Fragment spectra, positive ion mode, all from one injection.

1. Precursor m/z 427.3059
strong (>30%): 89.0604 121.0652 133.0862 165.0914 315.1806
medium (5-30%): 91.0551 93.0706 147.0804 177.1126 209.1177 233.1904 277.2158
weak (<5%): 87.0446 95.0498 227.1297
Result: Composition C24H43O6+; not identified further. Likely class: Benzene and substituted derivatives. (p = 1.00). RT = 378 s.
Annotated peaks: 315.1806 = C16H27O6+; 233.1904 = C16H25O+; 209.1177 = C12H17O3+; 165.0914 = C10H13O2+; 147.0804 = C10H11O+; 121.0652 = C8H9O+; 95.0498 = C6H7O+; 93.0706 = C7H9+; 91.0551 = C7H7+; 87.0446 = C4H7O2+

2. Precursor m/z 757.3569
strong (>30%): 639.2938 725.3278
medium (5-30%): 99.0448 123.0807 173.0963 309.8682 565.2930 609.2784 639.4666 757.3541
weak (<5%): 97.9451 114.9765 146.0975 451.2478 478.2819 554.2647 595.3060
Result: No confident match or formula. RT = 606 s

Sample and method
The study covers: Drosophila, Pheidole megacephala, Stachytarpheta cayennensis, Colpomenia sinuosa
Acquired on: Q Exactive
Preparation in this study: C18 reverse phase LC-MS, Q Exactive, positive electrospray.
Latitude and longitude as deposited: 21.64 N, 158.06 W
Method: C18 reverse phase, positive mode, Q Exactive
Extract: methanol-water (7:3)
Project: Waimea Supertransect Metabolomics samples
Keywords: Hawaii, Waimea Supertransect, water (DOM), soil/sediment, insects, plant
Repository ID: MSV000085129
